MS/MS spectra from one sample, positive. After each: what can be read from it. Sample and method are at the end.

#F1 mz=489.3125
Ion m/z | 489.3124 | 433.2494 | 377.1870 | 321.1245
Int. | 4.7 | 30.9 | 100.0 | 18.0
ann | C29H46O4P+ precursor | C25H38O4P+ loss of C4H8 | C21H30O4P+ | C17H22O4P+
Result: Likely formula C29H45O4P ([M+H]+, ion C29H46O4P+). Retention time: 33.4 min.
Candidates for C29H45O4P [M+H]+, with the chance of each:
- bis(2,4-ditert-butylphenyl) methyl phosphate, COP(=O)(Oc1ccc(C(C)(C)C)cc1C(C)(C)C)Oc1ccc(C(C)(C)C)cc1C(C)(C)C 0.33
- other 0.67

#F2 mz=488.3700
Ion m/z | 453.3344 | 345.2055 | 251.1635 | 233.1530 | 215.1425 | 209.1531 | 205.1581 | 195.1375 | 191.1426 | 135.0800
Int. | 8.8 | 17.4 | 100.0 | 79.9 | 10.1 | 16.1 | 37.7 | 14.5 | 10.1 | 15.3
ann | C30H45O3+ loss of H2O + NH3 | C21H29O4+ | C15H23O3+ | C15H21O2+ | C15H19O+ | C13H21O2+ | C14H21O+ | C12H19O2+ | C13H19O+ | C9H11O+
Result: Likely formula C30H46O4 ([M+NH4]+, ion C30H50NO4+). Retention time: 33.4 min.

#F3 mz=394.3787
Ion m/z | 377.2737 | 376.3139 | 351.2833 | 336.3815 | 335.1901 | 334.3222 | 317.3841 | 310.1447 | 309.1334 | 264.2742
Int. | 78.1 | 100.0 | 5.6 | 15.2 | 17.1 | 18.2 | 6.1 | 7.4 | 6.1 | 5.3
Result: Unassigned. Retention time: 33.8 min.

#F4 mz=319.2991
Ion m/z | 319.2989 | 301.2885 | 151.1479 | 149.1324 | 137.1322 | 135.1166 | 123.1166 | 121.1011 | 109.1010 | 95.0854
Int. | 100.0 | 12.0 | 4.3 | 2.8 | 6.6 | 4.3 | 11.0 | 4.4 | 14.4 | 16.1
ann | C22H39O+ precursor | C22H37+ loss of H2O | C11H19+ | C11H17+ | C10H17+ | C10H15+ | C9H15+ | C9H13+ | C8H13+ | C7H11+
Result: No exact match. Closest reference: FA 18:2 ([M+H-H2O]+ 263.2369), shifted by +56.0626 (+C4H8). Ion formula C22H39O+. Probably C4H8 more (longer chain); the site is not known. The scaffold is a hypothesis. Retention time: 33.8 min.

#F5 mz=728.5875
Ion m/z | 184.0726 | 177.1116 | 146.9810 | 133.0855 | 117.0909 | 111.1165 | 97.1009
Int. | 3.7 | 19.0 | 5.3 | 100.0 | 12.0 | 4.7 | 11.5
ann | - | - | - | - | C6H13O2+ | C8H15+ | C7H13+
Result: Likely formula C38H78O11 ([M+NH4]+, ion C38H82NO11+). Retention time: 34.1 min.
Candidates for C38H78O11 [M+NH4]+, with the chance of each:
- CCCCCCCCCCCCCCCCCCOCCOCCOCCOCCOCCOCCOCCOCCOCCOCCO 0.61
- other 0.39

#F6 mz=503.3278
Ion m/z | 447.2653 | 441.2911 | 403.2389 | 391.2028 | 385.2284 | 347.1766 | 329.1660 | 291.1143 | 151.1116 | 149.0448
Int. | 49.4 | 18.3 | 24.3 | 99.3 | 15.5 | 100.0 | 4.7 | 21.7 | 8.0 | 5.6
ann | C26H40O4P+ loss of C4H8 | - | C24H36O3P+ | C22H32O4P+ | - | C20H28O3P+ | - | C16H20O3P+ | C10H15O+ | -
Result: Likely formula C30H47O4P ([M+H]+, ion C30H48O4P+). Likely class: Benzene and substituted derivatives. Retention time: 35.2 min.
Candidates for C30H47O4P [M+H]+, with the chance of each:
- bis(2,4-ditert-butylphenyl) 2-hydroxyethyl phosphite, CC(C)(C)c1ccc(OP(OCCO)Oc2ccc(C(C)(C)C)cc2C(C)(C)C)c(C(C)(C)C)c1 0.42
- other 0.58

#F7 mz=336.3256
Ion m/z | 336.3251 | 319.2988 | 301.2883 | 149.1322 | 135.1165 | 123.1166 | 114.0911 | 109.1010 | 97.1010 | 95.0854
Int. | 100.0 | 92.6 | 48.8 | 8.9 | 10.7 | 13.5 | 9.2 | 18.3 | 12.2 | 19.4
ann | C22H42NO+ precursor | C22H39O+ loss of NH3 | C22H37+ loss of H2O + NH3 | C11H17+ | C10H15+ | C9H15+ | C6H12NO+ | C8H13+ | C7H13+ | C7H11+
Result: Composition C22H42NO+; not identified further. Retention time: 35.2 min.

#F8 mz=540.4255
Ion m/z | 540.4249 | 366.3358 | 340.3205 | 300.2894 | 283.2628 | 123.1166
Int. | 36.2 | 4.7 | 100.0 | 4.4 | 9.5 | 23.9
ann | C31H58NO6+ precursor | C23H44NO2+ | C21H42NO2+ | C18H38NO2+ | C18H35O2+ | C9H15+
Result: Likely formula C31H57NO6 ([M+H]+, ion C31H58NO6+). Likely class: Fatty Acyls. Retention time: 35.3 min.
Candidates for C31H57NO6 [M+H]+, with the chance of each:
- CCCCCCCCCCCCCCCC(=O)OCCN1C(C)(C)CC(OC(=O)CCC(=O)O)CC1(C)C (in silico) 0.22
- other 0.78

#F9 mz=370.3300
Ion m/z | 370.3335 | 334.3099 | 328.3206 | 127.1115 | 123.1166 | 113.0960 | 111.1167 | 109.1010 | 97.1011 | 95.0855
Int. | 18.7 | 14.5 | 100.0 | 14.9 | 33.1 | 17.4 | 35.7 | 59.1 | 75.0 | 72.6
ann | C22H44NO3+ precursor | C22H40NO+ loss of 2 H2O | C20H42NO2+ loss of C2H2O | C8H15O+ | C9H15+ | C7H13O+ | C8H15+ | C8H13+ | C7H13+ | C7H11+
Result: Likely formula C22H43NO3 ([M+H]+, ion C22H44NO3+). Retention time: 35.4 min.

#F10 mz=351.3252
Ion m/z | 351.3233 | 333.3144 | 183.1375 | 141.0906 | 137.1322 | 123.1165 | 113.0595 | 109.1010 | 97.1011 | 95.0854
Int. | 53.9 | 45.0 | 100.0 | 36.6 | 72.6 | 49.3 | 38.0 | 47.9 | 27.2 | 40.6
ann | C23H43O2+ precursor | C23H41O+ loss of H2O | C11H19O2+ | C8H13O2+ | C10H17+ | C9H15+ | C6H9O2+ | C8H13+ | C7H13+ | C7H11+
Result: Composition C23H43O2+; not identified further. Retention time: 35.4 min.

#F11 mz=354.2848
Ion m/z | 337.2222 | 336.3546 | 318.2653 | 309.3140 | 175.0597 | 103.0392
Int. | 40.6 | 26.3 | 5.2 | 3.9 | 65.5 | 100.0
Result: Unassigned. Retention time: 35.6 min.

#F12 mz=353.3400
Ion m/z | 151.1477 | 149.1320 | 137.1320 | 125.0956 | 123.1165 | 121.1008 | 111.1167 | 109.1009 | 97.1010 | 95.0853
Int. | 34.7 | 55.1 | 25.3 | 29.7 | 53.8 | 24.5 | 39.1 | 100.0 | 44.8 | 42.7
ann | C11H19+ | C11H17+ | C10H17+ | C8H13O+ | C9H15+ | C9H13+ | C8H15+ | C8H13+ | C7H13+ | C7H11+
Result: Likely formula C23H44O2 ([M+H]+, ion C23H45O2+). Retention time: 35.7 min.

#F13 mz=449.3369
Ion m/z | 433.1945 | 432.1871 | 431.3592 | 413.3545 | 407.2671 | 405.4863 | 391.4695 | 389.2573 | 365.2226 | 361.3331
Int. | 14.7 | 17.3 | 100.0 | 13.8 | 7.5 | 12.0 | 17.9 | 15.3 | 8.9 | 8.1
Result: Unknown. Retention time: 36.5 min.

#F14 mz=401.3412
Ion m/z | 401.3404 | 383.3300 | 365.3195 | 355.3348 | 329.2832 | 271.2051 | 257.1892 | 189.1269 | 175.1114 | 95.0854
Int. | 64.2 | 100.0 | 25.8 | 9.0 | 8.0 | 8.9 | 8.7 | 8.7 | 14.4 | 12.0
ann | C27H45O2+ precursor | C27H43O+ loss of H2O | C27H41+ loss of 2 H2O | C26H43+ loss of CH2O2 | C23H37O+ loss of C4H8O | C19H27O+ | C18H25O+ | C13H17O+ | C12H15O+ | C7H11+
Result: Composition C27H45O2+; not identified further. Likely class: Steroids and steroid derivatives. Retention time: 36.7 min.

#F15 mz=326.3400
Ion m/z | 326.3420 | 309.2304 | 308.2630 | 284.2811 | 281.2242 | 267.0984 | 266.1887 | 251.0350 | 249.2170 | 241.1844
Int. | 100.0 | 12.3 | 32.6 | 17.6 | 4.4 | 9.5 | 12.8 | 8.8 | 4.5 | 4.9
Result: Not annotated. Retention time: 37.7 min.

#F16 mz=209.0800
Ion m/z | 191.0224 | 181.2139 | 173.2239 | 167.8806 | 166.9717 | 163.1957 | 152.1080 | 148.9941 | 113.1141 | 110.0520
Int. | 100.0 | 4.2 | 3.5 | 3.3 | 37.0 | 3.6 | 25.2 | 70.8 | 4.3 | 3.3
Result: Unknown. Retention time: 38.0 min.

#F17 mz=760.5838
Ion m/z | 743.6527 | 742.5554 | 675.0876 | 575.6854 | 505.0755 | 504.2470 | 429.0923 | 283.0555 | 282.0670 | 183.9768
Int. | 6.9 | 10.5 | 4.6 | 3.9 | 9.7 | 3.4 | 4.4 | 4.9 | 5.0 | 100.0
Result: Composition C42H83NO8P+; not identified further. Likely class: Glycerophospholipids. Retention time: 38.6 min.

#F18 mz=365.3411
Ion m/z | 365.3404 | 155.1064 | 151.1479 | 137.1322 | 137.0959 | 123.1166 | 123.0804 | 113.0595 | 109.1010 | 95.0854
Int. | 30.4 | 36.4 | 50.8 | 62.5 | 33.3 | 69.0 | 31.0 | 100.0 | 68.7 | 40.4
ann | C24H45O2+ precursor | C9H15O2+ | C11H19+ | C10H17+ | C9H13O+ | C9H15+ | C8H11O+ | C6H9O2+ | C8H13+ | C7H11+
Result: Composition C24H45O2+; not identified further. Retention time: 38.7 min.

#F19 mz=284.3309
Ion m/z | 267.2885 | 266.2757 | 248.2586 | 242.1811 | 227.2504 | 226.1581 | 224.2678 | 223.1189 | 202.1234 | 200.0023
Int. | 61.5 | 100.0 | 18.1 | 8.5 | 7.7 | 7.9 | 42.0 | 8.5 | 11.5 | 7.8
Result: No confident match or formula. Retention time: 39.8 min.

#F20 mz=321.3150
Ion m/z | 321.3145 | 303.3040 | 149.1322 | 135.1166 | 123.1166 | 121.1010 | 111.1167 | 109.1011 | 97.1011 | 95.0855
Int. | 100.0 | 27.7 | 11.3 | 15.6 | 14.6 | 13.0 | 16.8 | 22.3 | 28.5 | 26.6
ann | C22H41O+ precursor | C22H39+ loss of H2O | C11H17+ | C10H15+ | C9H15+ | C9H13+ | C8H15+ | C8H13+ | C7H13+ | C7H11+
Result: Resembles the [M+H-H2O]+ spectrum of Lactobacillic acid (CCCCCCC1CC1CCCCCCCCCC(=O)O, m/z 279.2682); the precursor differs by +C3H6. Ion formula C22H41O+. Retention time: 39.8 min.

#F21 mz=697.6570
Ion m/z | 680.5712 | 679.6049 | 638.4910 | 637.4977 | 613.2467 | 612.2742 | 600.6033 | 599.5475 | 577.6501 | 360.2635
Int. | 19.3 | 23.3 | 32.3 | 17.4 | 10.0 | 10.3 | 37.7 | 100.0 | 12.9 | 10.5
ann | - | - | - | - | - | - | C39H79NNaO+ loss of C5H7NO | C37H72N2NaO2+ loss of C7H14 | - | -
Result: [2M+Na]+ of FA 22:1 amide, C22H43NO. Another ion of the same compound would help confirm this. Retention time: 39.9 min.

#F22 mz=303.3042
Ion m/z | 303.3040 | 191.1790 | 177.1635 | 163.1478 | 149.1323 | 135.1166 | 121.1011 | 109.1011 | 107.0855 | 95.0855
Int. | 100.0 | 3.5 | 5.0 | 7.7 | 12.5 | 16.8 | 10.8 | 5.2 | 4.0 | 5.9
ann | C22H39+ precursor | C14H23+ | C13H21+ | C12H19+ | C11H17+ | C10H15+ | C9H13+ | C8H13+ | C8H11+ | C7H11+
Result: Composition C22H39+; not identified further. Retention time: 39.9 min.
Candidates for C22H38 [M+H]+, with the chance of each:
- CCC=CCC=CCC=CCC=CCCCCCCCCC (in silico) 0.11
- other 0.89

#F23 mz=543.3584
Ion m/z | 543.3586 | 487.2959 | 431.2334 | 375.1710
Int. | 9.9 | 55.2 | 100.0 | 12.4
ann | C33H52O4P+ precursor | C29H44O4P+ loss of C4H8 | C25H36O4P+ | C21H28O4P+
Result: Likely formula C33H51O4P ([M+H]+, ion C33H52O4P+). Retention time: 40.2 min.
Candidates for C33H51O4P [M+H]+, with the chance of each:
- CCC(C)OP1(=O)Oc2c(cc(C(C)(C)C)cc2C(C)(C)C)Cc2cc(C(C)(C)C)cc(C(C)(C)C)c2O1 0.12
- other 0.88

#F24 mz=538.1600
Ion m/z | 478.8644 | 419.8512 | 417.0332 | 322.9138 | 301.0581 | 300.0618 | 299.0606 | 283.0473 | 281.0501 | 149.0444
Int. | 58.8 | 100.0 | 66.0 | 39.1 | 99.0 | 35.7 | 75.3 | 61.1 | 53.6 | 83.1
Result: No confident match or formula. Retention time: 42.5 min.

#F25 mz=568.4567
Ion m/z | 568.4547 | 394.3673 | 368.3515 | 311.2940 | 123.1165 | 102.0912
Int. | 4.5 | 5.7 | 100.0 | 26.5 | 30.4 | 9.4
ann | C33H62NO6+ precursor | C25H48NO2+ | C23H46NO2+ | C20H39O2+ | C9H15+ | C5H12NO+
Result: Likely formula C33H61NO6 ([M+H]+, ion C33H62NO6+). Likely class: Fatty Acyls. Retention time: 44.3 min.
Candidates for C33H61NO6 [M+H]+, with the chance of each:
- CCCCCCCCCCCCCCCCCC(=O)OCCN1C(C)(C)CC(OC(=O)CCC(=O)O)CC1(C)C (in silico) 0.22
- other 0.78

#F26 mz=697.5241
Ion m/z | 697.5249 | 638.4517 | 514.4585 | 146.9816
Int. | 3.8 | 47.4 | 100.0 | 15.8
ann | C37H75N2NaO6P+ precursor | C34H66NNaO6P+ loss of C3H9N | - | C2H5NaO4P+
Result: [M+Na]+ of SM 32:1;O2, C37H75N2O6P. Retention time: 46.2 min.

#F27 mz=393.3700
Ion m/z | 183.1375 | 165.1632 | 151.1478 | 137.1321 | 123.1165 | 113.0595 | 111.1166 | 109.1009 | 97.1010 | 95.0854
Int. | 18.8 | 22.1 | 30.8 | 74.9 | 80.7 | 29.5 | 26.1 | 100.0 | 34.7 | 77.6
ann | C11H19O2+ | C12H21+ | C11H19+ | C10H17+ | C9H15+ | C6H9O2+ | C8H15+ | C8H13+ | C7H13+ | C7H11+
Result: Ion formula probably C26H49O2+. Retention time: 47.1 min.

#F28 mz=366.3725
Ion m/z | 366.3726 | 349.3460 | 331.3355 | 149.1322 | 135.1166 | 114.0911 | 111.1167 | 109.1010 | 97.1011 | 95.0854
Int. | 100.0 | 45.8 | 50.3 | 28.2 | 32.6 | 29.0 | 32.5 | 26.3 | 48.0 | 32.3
ann | C24H48NO+ precursor | C24H45O+ loss of NH3 | C24H43+ loss of H2O + NH3 | C11H17+ | C10H15+ | C6H12NO+ | C8H15+ | C8H13+ | C7H13+ | C7H11+
Result: Likely formula C24H47NO ([M+H]+, ion C24H48NO+). Likely class: Fatty Acyls. Retention time: 48.5 min.

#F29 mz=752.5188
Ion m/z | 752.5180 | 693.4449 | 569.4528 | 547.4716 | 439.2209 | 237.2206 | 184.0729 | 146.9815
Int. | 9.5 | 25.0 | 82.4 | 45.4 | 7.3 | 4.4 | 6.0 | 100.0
ann | C40H76NNaO8P+ precursor | C37H67NaO8P+ loss of C3H9N | - | C35H63O4+ | C21H37NaO6P+ | C16H29O+ | - | C2H5NaO4P+
Result: Likely formula C40H76NO8P ([M+Na]+, ion C40H76NNaO8P+). Likely class: Glycerophospholipids. Retention time: 49.2 min.

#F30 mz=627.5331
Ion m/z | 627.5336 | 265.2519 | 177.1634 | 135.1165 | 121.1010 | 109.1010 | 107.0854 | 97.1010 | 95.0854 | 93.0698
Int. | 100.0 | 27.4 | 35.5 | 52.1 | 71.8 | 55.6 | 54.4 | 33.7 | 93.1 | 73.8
ann | C41H71O4+ precursor | C18H33O+ | C13H21+ | C10H15+ | C9H13+ | C8H13+ | C8H11+ | C7H13+ | C7H11+ | C7H9+
Result: Likely formula C41H72O5 ([M+H-H2O]+, ion C41H71O4+). Likely class: Glycerolipids. Retention time: 50.1 min.

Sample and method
Organism or sample type: Homo sapiens
Mass spectrometer: LTQ Orbitrap Velos
Treatment: mock infection
Method: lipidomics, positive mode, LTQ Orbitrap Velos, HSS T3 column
Extract: MPLEx chloroform/methanol, organic phase
Material: primary human airway epithelial cells
Time: 36 h
Project: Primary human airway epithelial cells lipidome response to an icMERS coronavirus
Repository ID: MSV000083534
